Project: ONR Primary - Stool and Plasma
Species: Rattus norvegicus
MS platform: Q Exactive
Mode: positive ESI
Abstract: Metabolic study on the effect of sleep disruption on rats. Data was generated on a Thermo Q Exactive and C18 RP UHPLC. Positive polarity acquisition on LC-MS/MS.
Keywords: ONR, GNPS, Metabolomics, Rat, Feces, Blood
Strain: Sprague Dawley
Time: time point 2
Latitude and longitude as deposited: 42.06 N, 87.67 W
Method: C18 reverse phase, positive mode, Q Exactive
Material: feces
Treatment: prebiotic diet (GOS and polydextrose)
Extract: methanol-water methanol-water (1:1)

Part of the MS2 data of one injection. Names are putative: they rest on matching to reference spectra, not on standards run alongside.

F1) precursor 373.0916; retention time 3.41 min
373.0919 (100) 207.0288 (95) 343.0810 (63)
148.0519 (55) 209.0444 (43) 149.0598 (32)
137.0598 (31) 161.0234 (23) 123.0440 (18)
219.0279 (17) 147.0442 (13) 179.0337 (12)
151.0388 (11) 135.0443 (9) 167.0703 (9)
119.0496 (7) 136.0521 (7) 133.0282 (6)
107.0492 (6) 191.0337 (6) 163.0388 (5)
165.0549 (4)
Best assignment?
Ion C19H17O8+, likely [M+H]+ of C19H16O8; structure open. Class: Coumarinolignans.
Peak formulas, by exact mass: 107.0492: C7H7O+; 119.0496: C8H7O+; 123.0440: C7H7O2+; 133.0282: C8H5O2+; 135.0443: C8H7O2+; 137.0598: C8H9O2+; 147.0442: C9H7O2+; 148.0519: C9H8O2+•; 149.0598: C9H9O2+; 151.0388: C8H7O3+; 161.0234: C9H5O3+; 163.0388: C9H7O3+; 165.0549: C9H9O3+; 167.0703: C9H11O3+; 179.0337: C9H7O4+; 191.0337: C10H7O4+; 207.0288: C10H7O5+; 209.0444: C10H9O5+; 219.0279: C11H7O5+; 343.0810: C18H15O7+ loss of CH2O; 373.0919: C19H17O8+ precursor
Candidates for C19H16O8 [M+H]+, with the chance of each: COc1c2c(cc3ccc(=O)oc13)OC(c1ccc(O)c(O)c1)C(CO)O2 (0.14); COc1cc2ccc(=O)oc2c2c1OC(c1ccc(O)c(O)c1)C(CO)O2 (in silico) (0.05); COc1cc2ccc(=O)oc2c2c1OC(CO)C(c1ccc(O)c(O)c1)O2 (in silico) (0.03); not listed (0.78)

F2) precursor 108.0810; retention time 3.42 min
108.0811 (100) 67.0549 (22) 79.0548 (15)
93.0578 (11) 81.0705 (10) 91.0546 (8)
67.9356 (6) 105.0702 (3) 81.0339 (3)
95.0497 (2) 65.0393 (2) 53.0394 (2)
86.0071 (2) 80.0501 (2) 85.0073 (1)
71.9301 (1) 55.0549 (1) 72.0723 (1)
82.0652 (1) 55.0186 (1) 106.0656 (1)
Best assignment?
The ion is C7H10N+.
Peak formulas, by exact mass: 53.0394: C4H5+ loss of C3H5N; 55.0549: C4H7+ loss of C3H3N; 65.0393: C5H5+ loss of C2H5N; 67.0549: C5H7+ loss of C2H3N; 79.0548: C6H7+ loss of CH3N; 80.0501: C5H6N+ loss of C2H4; 81.0705: C6H9+ loss of HCN; 82.0652: C5H8N+ loss of C2H2; 91.0546: C7H7+ loss of NH3; 93.0578: C6H7N+•; 108.0811: C7H10N+ precursor

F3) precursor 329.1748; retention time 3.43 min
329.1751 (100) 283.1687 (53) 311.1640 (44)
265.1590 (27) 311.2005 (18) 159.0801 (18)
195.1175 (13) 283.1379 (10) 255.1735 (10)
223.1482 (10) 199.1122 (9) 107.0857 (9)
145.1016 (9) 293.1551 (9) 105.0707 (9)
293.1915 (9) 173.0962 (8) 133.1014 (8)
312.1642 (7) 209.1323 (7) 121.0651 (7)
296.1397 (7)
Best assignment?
The ion is C20H25O4+.
Peak formulas, by exact mass: 105.0707: C8H9+; 107.0857: C8H11+; 121.0651: C8H9O+; 133.1014: C10H13+; 145.1016: C11H13+; 159.0801: C11H11O+; 173.0962: C12H13O+; 195.1175: C15H15+; 199.1122: C14H15O+; 209.1323: C16H17+; 223.1482: C17H19+; 255.1735: C18H23O+ loss of C2H2O3; 265.1590: C19H21O+ loss of CH2O2 + H2O; 283.1687: C19H23O2+ loss of CH2O2; 296.1397: C19H20O3+•; 311.1640: C20H23O3+ loss of H2O; 329.1751: C20H25O4+ precursor

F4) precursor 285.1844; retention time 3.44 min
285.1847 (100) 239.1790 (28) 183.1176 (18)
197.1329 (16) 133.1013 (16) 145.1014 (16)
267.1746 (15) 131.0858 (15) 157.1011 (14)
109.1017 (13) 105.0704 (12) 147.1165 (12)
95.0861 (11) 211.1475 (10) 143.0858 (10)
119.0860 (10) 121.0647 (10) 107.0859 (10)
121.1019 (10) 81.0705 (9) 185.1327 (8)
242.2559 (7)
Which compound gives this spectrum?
The ion is C19H25O2+.
Peak formulas, by exact mass: 81.0705: C6H9+; 95.0861: C7H11+; 105.0704: C8H9+; 107.0859: C8H11+; 109.1017: C8H13+; 119.0860: C9H11+; 121.0647: C8H9O+; 121.1019: C9H13+; 131.0858: C10H11+; 133.1013: C10H13+; 143.0858: C11H11+; 145.1014: C11H13+; 147.1165: C11H15+; 157.1011: C12H13+; 183.1176: C14H15+; 185.1327: C14H17+; 197.1329: C15H17+ loss of C4H8O2; 211.1475: C16H19+ loss of C3H6O2; 239.1790: C18H23+ loss of CH2O2; 267.1746: C19H23O+ loss of H2O; 285.1847: C19H25O2+ precursor

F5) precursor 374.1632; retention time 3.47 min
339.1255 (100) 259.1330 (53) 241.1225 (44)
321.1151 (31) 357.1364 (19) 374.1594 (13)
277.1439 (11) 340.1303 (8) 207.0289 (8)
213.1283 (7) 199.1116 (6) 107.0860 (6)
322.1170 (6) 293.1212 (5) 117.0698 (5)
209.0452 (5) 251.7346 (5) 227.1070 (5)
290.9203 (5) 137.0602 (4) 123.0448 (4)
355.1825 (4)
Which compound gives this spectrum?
Ion C17H28NO6S+, likely [M+NH4]+ of C17H24O6S; structure open.
Peak formulas, by exact mass: 107.0860: C8H11+; 117.0698: C9H9+; 123.0448: C7H7O2+; 137.0602: C8H9O2+; 199.1116: C14H15O+; 209.0452: C10H9O5+; 213.1283: C15H17O+; 227.1070: C15H15O2+; 241.1225: C16H17O2+; 259.1330: C16H19O3+; 277.1439: C16H21O4+ loss of CH7NO2S; 293.1212: C16H21O3S+ loss of CH7NO3; 321.1151: C17H21O4S+ loss of 2 H2O + NH3; 339.1255: C17H23O5S+ loss of H2O + NH3; 357.1364: C17H25O6S+ loss of NH3; 374.1594: C17H28NO6S+ precursor

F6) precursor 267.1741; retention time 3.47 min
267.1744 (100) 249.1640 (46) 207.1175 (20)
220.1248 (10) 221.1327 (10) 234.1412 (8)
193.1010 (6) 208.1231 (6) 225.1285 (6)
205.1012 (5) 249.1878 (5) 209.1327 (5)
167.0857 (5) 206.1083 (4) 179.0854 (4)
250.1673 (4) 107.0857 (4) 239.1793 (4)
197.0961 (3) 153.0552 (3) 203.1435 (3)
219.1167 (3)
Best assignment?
The ion is C19H23O+.
Peak formulas, by exact mass: 107.0857: C8H11+; 167.0857: C13H11+; 179.0854: C14H11+ loss of C5H12O; 193.1010: C15H13+ loss of C4H10O; 197.0961: C14H13O+ loss of C5H10; 203.1435: C14H19O+ loss of C5H4; 205.1012: C16H13+ loss of C3H10O; 207.1175: C16H15+ loss of C3H8O; 209.1327: C16H17+ loss of C3H6O; 219.1167: C17H15+ loss of C2H8O; 220.1248: C17H16+•; 221.1327: C17H17+ loss of C2H6O; 234.1412: C18H18+•; 239.1793: C18H23+ loss of CO; 249.1640: C19H21+ loss of H2O; 267.1744: C19H23O+ precursor

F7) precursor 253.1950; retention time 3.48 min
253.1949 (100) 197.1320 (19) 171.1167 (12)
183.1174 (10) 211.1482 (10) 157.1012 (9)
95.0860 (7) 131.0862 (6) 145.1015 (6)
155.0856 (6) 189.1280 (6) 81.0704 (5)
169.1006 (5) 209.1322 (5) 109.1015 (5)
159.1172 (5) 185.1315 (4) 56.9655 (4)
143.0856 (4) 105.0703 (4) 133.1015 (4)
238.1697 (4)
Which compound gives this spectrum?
The ion is C19H25+.
Peak formulas, by exact mass: 81.0704: C6H9+; 95.0860: C7H11+; 105.0703: C8H9+; 109.1015: C8H13+; 131.0862: C10H11+; 133.1015: C10H13+; 143.0856: C11H11+; 145.1015: C11H13+; 155.0856: C12H11+ loss of C7H14; 157.1012: C12H13+ loss of C7H12; 159.1172: C12H15+ loss of C7H10; 169.1006: C13H13+ loss of C6H12; 171.1167: C13H15+ loss of C6H10; 183.1174: C14H15+ loss of C5H10; 197.1320: C15H17+ loss of C4H8; 209.1322: C16H17+ loss of C3H8; 211.1482: C16H19+ loss of C3H6; 253.1949: C19H25+ precursor

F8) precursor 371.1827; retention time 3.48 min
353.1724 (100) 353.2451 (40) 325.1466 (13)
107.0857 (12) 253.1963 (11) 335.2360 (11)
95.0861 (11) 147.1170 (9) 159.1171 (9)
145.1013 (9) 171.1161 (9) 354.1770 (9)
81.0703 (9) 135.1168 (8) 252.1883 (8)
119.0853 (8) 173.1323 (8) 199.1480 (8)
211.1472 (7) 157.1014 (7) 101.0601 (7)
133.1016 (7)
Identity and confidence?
Ion C20H28NaO5+, likely [M+Na]+ of C20H28O5; structure open.
Peak formulas, by exact mass: 81.0703: C6H9+; 95.0861: C7H11+; 101.0601: C5H9O2+; 107.0857: C8H11+; 119.0853: C9H11+; 133.1016: C10H13+; 135.1168: C10H15+; 145.1013: C11H13+; 147.1170: C11H15+; 157.1014: C12H13+; 159.1171: C12H15+; 171.1161: C13H15+; 173.1323: C13H17+; 199.1480: C15H19+; 353.1724: C20H26NaO4+ loss of H2O

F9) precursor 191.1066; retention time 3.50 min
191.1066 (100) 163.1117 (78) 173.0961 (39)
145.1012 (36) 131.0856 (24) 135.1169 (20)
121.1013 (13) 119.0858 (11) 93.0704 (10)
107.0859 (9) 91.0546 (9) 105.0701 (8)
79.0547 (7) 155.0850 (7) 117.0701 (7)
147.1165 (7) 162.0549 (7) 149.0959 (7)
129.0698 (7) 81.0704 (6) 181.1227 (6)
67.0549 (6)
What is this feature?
The ion is C12H15O2+.
Peak formulas, by exact mass: 67.0549: C5H7+; 79.0547: C6H7+; 81.0704: C6H9+; 91.0546: C7H7+; 93.0704: C7H9+ loss of C5H6O2; 105.0701: C8H9+ loss of C4H6O2; 107.0859: C8H11+ loss of C4H4O2; 117.0701: C9H9+ loss of C3H6O2; 119.0858: C9H11+ loss of C3H4O2; 121.1013: C9H13+ loss of C3H2O2; 129.0698: C10H9+ loss of C2H6O2; 131.0856: C10H11+ loss of C2H4O2; 135.1169: C10H15+ loss of C2O2; 145.1012: C11H13+ loss of CH2O2; 147.1165: C11H15+ loss of CO2; 149.0959: C10H13O+ loss of C2H2O; 155.0850: C12H11+ loss of 2 H2O; 163.1117: C11H15O+ loss of CO; 173.0961: C12H13O+ loss of H2O; 191.1066: C12H15O2+ precursor

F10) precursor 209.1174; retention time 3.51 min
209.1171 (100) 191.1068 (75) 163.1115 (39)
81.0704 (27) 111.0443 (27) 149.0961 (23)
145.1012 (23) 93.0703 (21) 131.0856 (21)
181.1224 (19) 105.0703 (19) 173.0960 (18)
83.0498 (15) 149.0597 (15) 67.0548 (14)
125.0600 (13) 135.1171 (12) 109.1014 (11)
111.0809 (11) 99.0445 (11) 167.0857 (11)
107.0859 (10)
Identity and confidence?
The ion is C12H17O3+.
Peak formulas, by exact mass: 67.0548: C5H7+; 81.0704: C6H9+; 83.0498: C5H7O+; 93.0703: C7H9+; 99.0445: C5H7O2+; 105.0703: C8H9+; 107.0859: C8H11+; 109.1014: C8H13+; 111.0443: C6H7O2+ loss of C6H10O; 111.0809: C7H11O+ loss of C5H6O2; 125.0600: C7H9O2+ loss of C5H8O; 131.0856: C10H11+ loss of C2H6O3; 135.1171: C10H15+ loss of C2H2O3; 145.1012: C11H13+ loss of CH2O2 + H2O; 149.0597: C9H9O2+ loss of C3H8O; 149.0961: C10H13O+ loss of C2H4O2; 163.1115: C11H15O+ loss of CH2O2; 173.0960: C12H13O+ loss of 2 H2O; 181.1224: C11H17O2+ loss of CO; 191.1068: C12H15O2+ loss of H2O; 209.1171: C12H17O3+ precursor

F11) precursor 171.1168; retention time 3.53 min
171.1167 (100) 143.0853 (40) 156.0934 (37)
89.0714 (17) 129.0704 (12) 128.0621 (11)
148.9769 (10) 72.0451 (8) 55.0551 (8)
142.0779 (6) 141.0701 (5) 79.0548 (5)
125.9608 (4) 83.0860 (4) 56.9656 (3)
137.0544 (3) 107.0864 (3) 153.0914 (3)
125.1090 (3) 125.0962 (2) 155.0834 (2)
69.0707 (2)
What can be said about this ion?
The ion is C13H15+.
Peak formulas, by exact mass: 55.0551: C4H7+; 69.0707: C5H9+; 79.0548: C6H7+ loss of C7H8; 83.0860: C6H11+ loss of C7H4; 107.0864: C8H11+ loss of C5H4; 128.0621: C10H8+•; 129.0704: C10H9+ loss of C3H6; 141.0701: C11H9+ loss of C2H6; 142.0779: C11H10+•; 143.0853: C11H11+ loss of C2H4; 156.0934: C12H12+•; 171.1167: C13H15+ precursor

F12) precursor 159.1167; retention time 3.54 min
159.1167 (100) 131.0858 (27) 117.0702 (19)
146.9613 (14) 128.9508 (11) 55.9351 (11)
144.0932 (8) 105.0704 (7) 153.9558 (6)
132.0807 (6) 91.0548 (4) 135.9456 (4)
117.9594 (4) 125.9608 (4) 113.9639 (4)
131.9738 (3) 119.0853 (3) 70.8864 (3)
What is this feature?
The ion is C12H15+.
Peak formulas, by exact mass: 91.0548: C7H7+ loss of C5H8; 105.0704: C8H9+ loss of C4H6; 117.0702: C9H9+ loss of C3H6; 119.0853: C9H11+ loss of C3H4; 131.0858: C10H11+ loss of C2H4; 144.0932: C11H12+•; 159.1167: C12H15+ precursor
Candidates for C12H16O [M+H-H2O]+, with the chance of each: 4,6-dimethyl-1,2,3,4-tetrahydronaphthalen-1-ol, Cc1ccc2c(c1)C(C)CCC2O (0.09); 1,6-dimethyl-3,4-dihydro-2H-naphthalen-1-ol, Cc1ccc2c(c1)CCCC2(C)O (0.09); 4,5-dimethyl-1,2,3,4-tetrahydronaphthalen-1-ol, Cc1cccc2c1C(C)CCC2O (0.05); 2,2,5-trimethyl-1,3-dihydroinden-1-ol, Cc1ccc2c(c1)CC(C)(C)C2O (0.03); not listed (0.74)

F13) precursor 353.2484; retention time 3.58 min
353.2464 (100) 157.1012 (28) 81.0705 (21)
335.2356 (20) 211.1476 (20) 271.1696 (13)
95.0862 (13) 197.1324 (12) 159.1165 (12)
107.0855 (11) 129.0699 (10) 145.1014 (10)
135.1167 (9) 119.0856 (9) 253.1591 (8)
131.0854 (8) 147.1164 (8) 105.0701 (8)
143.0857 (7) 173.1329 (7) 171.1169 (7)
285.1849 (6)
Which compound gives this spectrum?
The ion is C24H33O2+.
Peak formulas, by exact mass: 81.0705: C6H9+; 95.0862: C7H11+; 105.0701: C8H9+; 107.0855: C8H11+; 119.0856: C9H11+; 129.0699: C10H9+; 131.0854: C10H11+; 135.1167: C10H15+; 143.0857: C11H11+; 145.1014: C11H13+; 147.1164: C11H15+; 157.1012: C12H13+; 159.1165: C12H15+; 171.1169: C13H15+; 173.1329: C13H17+; 197.1324: C15H17+; 211.1476: C16H19+; 253.1591: C18H21O+; 271.1696: C18H23O2+ loss of C6H10; 285.1849: C19H25O2+ loss of C5H8; 353.2464: C24H33O2+ precursor

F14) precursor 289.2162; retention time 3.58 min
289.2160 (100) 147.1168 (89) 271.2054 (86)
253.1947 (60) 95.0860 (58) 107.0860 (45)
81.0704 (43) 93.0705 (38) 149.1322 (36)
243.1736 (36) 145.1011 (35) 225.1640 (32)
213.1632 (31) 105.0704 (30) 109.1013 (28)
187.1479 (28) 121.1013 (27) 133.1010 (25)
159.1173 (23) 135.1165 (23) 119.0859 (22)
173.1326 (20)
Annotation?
The ion is C19H29O2+.
Peak formulas, by exact mass: 81.0704: C6H9+; 93.0705: C7H9+; 95.0860: C7H11+; 105.0704: C8H9+; 107.0860: C8H11+; 109.1013: C8H13+; 119.0859: C9H11+; 121.1013: C9H13+; 133.1010: C10H13+; 135.1165: C10H15+; 145.1011: C11H13+; 147.1168: C11H15+; 149.1322: C11H17+; 159.1173: C12H15+; 173.1326: C13H17+; 187.1479: C14H19+; 213.1632: C16H21+ loss of C3H8O2; 225.1640: C17H21+ loss of C2H8O2; 243.1736: C17H23O+ loss of C2H6O; 253.1947: C19H25+ loss of 2 H2O; 271.2054: C19H27O+ loss of H2O; 289.2160: C19H29O2+ precursor

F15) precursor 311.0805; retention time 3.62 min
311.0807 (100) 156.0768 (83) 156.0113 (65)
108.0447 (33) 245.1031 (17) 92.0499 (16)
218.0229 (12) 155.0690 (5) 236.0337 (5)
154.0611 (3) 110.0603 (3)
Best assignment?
C12H14N4O4S, seen as [M+H]+. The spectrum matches Sulfadimethoxine, n1c(NS(=O)(=O)c2ccc(N)cc2)cc(OC)nc1OC (MSI level 2). Could also be Sulfadoxine (COc1ncnc(NS(=O)(=O)c2ccc(N)cc2)c1OC).
Peak formulas, by exact mass: 92.0499: C6H6N+; 108.0447: C6H6NO+; 110.0603: C6H8NO+; 154.0611: C6H8N3O2+; 156.0113: C6H6NO2S+; 156.0768: C6H10N3O2+; 218.0229: C6H8N3O4S+ loss of C6H7N; 245.1031: C12H13N4O2+ loss of H2O2S; 311.0807: C12H15N4O4S+ precursor

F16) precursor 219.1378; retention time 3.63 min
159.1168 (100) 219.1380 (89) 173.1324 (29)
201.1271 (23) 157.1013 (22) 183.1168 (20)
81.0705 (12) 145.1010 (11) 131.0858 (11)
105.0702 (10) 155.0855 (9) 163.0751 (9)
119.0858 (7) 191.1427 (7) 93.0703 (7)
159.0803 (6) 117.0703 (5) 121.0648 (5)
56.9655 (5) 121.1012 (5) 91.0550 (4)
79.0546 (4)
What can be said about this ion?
The ion is C14H19O2+.
Peak formulas, by exact mass: 81.0705: C6H9+; 93.0703: C7H9+; 105.0702: C8H9+; 117.0703: C9H9+; 119.0858: C9H11+; 121.0648: C8H9O+ loss of C6H10O; 121.1012: C9H13+ loss of C5H6O2; 131.0858: C10H11+ loss of C4H8O2; 145.1010: C11H13+ loss of C3H6O2; 155.0855: C12H11+ loss of C2H8O2; 157.1013: C12H13+ loss of C2H6O2; 159.0803: C11H11O+ loss of C3H8O; 159.1168: C12H15+ loss of C2H4O2; 163.0751: C10H11O2+ loss of C4H8; 173.1324: C13H17+ loss of CH2O2; 183.1168: C14H15+ loss of 2 H2O; 191.1427: C13H19O+ loss of CO; 201.1271: C14H17O+ loss of H2O; 219.1380: C14H19O2+ precursor

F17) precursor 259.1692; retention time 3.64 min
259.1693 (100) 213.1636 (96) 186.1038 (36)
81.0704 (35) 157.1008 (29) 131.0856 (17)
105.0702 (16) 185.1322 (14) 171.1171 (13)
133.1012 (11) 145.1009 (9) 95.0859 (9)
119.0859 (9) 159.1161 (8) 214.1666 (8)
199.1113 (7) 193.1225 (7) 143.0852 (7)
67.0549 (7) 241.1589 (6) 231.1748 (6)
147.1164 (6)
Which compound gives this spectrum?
Ion C17H23O2+, likely [M+H]+ of C17H22O2; structure open.
Peak formulas, by exact mass: 67.0549: C5H7+; 81.0704: C6H9+; 95.0859: C7H11+; 105.0702: C8H9+; 119.0859: C9H11+; 131.0856: C10H11+; 133.1012: C10H13+; 143.0852: C11H11+; 145.1009: C11H13+; 147.1164: C11H15+; 157.1008: C12H13+; 159.1161: C12H15+; 171.1171: C13H15+ loss of C4H8O2; 185.1322: C14H17+ loss of C3H6O2; 186.1038: C13H14O+•; 193.1225: C12H17O2+ loss of C5H6; 199.1113: C14H15O+ loss of C3H8O; 213.1636: C16H21+ loss of CH2O2; 231.1748: C16H23O+ loss of CO; 241.1589: C17H21O+ loss of H2O; 259.1693: C17H23O2+ precursor
Candidates for C17H22O2 [M+H]+, with the chance of each: C=C1CCC2C(OC(=O)C23CC3C)C2C(=C)CCC12 (0.13); C=C1CCC2C(=CCC)C(=O)OC2C2C(=C)CCC12 (0.04); not listed (0.83)

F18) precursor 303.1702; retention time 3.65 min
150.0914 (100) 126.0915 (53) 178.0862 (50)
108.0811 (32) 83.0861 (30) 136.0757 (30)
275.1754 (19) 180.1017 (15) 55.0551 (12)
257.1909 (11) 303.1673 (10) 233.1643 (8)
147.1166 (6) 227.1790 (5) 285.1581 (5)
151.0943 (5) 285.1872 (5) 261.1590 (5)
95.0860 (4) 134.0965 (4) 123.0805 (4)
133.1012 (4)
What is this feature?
The ion is C17H23N2O3+.
Peak formulas, by exact mass: 55.0551: C4H7+; 83.0861: C6H11+; 108.0811: C7H10N+; 126.0915: C7H12NO+; 136.0757: C8H10NO+; 147.1166: C11H15+; 150.0914: C9H12NO+; 178.0862: C10H12NO2+; 180.1017: C10H14NO2+; 233.1643: C14H21N2O+ loss of C3H2O2; 261.1590: C15H21N2O2+ loss of C2H2O; 275.1754: C16H23N2O2+ loss of CO; 303.1673: C17H23N2O3+ precursor

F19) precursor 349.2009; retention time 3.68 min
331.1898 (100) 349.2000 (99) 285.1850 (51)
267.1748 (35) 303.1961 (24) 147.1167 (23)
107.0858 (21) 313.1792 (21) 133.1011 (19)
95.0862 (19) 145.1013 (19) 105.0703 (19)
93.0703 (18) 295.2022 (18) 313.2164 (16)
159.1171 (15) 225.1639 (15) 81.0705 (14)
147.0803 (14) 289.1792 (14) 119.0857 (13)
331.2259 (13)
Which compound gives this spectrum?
Ion C20H29O5+, likely [M+H]+ of C20H28O5; structure open.
Peak formulas, by exact mass: 81.0705: C6H9+; 93.0703: C7H9+; 95.0862: C7H11+; 105.0703: C8H9+; 107.0858: C8H11+; 119.0857: C9H11+; 133.1011: C10H13+; 145.1013: C11H13+; 147.0803: C10H11O+; 147.1167: C11H15+; 159.1171: C12H15+; 225.1639: C17H21+; 267.1748: C19H23O+ loss of CH6O4; 285.1850: C19H25O2+ loss of CH2O2 + H2O; 289.1792: C18H25O3+ loss of C2H4O2; 303.1961: C19H27O3+ loss of CH2O2; 313.1792: C20H25O3+ loss of 2 H2O; 331.1898: C20H27O4+ loss of H2O; 349.2000: C20H29O5+ precursor

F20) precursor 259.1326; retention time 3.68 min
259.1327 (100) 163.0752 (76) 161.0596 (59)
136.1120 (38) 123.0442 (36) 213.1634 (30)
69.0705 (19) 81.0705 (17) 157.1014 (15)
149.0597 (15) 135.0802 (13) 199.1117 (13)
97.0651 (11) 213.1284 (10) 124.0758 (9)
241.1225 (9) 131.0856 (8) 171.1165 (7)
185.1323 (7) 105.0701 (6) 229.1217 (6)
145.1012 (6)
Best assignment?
The ion is C16H19O3+.
Peak formulas, by exact mass: 69.0705: C5H9+; 81.0705: C6H9+; 97.0651: C6H9O+; 105.0701: C8H9+; 123.0442: C7H7O2+; 131.0856: C10H11+; 135.0802: C9H11O+; 145.1012: C11H13+; 149.0597: C9H9O2+; 157.1014: C12H13+; 161.0596: C10H9O2+ loss of C6H10O; 163.0752: C10H11O2+ loss of C6H8O; 171.1165: C13H15+ loss of C3H4O3; 185.1323: C14H17+ loss of C2H2O3; 199.1117: C14H15O+ loss of C2H4O2; 213.1284: C15H17O+ loss of CH2O2; 229.1217: C15H17O2+ loss of CH2O; 241.1225: C16H17O2+ loss of H2O; 259.1327: C16H19O3+ precursor

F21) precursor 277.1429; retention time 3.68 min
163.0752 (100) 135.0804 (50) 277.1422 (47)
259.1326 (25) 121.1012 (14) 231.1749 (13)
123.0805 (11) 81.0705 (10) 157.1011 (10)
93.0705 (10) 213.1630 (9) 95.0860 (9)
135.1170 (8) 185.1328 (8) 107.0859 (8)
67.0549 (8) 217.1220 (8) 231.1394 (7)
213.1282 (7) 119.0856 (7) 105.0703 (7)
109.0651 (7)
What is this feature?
The ion is C16H21O4+.
Peak formulas, by exact mass: 67.0549: C5H7+; 81.0705: C6H9+; 93.0705: C7H9+; 95.0860: C7H11+; 105.0703: C8H9+; 107.0859: C8H11+; 109.0651: C7H9O+; 119.0856: C9H11+; 121.1012: C9H13+; 123.0805: C8H11O+; 135.0804: C9H11O+; 135.1170: C10H15+; 157.1011: C12H13+; 163.0752: C10H11O2+; 185.1328: C14H17+ loss of C2H4O4; 213.1282: C15H17O+ loss of CH2O2 + H2O; 217.1220: C14H17O2+ loss of C2H4O2; 259.1326: C16H19O3+ loss of H2O; 277.1422: C16H21O4+ precursor

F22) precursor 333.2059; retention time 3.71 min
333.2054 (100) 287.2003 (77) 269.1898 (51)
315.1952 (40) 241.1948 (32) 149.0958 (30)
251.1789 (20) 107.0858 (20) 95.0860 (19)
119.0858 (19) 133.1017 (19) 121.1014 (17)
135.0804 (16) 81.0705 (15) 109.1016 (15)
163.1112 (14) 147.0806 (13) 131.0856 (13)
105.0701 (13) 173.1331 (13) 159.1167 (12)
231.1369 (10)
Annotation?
The ion is C20H29O4+.
Peak formulas, by exact mass: 81.0705: C6H9+; 95.0860: C7H11+; 105.0701: C8H9+; 107.0858: C8H11+; 109.1016: C8H13+; 119.0858: C9H11+; 121.1014: C9H13+; 131.0856: C10H11+; 133.1017: C10H13+; 135.0804: C9H11O+; 147.0806: C10H11O+; 149.0958: C10H13O+; 159.1167: C12H15+; 163.1112: C11H15O+; 173.1331: C13H17+; 241.1948: C18H25+ loss of C2H4O4; 251.1789: C19H23+ loss of CH6O4; 269.1898: C19H25O+ loss of CH2O2 + H2O; 287.2003: C19H27O2+ loss of CH2O2; 315.1952: C20H27O3+ loss of H2O; 333.2054: C20H29O4+ precursor

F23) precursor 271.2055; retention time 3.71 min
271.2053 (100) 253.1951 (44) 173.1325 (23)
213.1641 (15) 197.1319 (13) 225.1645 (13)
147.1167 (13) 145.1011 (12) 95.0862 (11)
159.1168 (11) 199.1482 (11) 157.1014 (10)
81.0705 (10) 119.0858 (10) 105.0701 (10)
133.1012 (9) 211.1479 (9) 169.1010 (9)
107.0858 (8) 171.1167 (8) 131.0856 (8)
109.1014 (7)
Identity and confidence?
The ion is C19H27O+.
Peak formulas, by exact mass: 81.0705: C6H9+; 95.0862: C7H11+; 105.0701: C8H9+; 107.0858: C8H11+; 109.1014: C8H13+; 119.0858: C9H11+; 131.0856: C10H11+; 133.1012: C10H13+; 145.1011: C11H13+; 147.1167: C11H15+; 157.1014: C12H13+; 159.1168: C12H15+; 169.1010: C13H13+; 171.1167: C13H15+; 173.1325: C13H17+ loss of C6H10O; 197.1319: C15H17+ loss of C4H10O; 199.1482: C15H19+ loss of C4H8O; 211.1479: C16H19+ loss of C3H8O; 213.1641: C16H21+ loss of C3H6O; 225.1645: C17H21+ loss of C2H6O; 253.1951: C19H25+ loss of H2O; 271.2053: C19H27O+ precursor

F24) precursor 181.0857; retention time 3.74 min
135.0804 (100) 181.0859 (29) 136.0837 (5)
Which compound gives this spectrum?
Ion C10H13O3+, likely [M+H]+ of C10H12O3; structure open.
Peak formulas, by exact mass: 135.0804: C9H11O+ loss of CH2O2; 181.0859: C10H13O3+ precursor

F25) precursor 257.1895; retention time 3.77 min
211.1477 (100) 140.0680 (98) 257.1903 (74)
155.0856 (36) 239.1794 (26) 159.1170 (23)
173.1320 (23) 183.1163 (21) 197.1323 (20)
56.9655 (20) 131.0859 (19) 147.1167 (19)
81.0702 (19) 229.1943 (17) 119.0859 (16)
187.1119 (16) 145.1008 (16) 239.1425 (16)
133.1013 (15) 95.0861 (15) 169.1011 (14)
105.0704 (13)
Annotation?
The ion is C18H25O+.
Peak formulas, by exact mass: 81.0702: C6H9+; 95.0861: C7H11+; 105.0704: C8H9+; 119.0859: C9H11+; 131.0859: C10H11+; 133.1013: C10H13+; 145.1008: C11H13+; 147.1167: C11H15+; 155.0856: C12H11+; 159.1170: C12H15+ loss of C6H10O; 169.1011: C13H13+ loss of C5H12O; 173.1320: C13H17+ loss of C5H8O; 183.1163: C14H15+ loss of C4H10O; 187.1119: C13H15O+ loss of C5H10; 197.1323: C15H17+ loss of C3H8O; 211.1477: C16H19+ loss of C2H6O; 229.1943: C17H25+ loss of CO; 239.1794: C18H23+ loss of H2O; 257.1903: C18H25O+ precursor
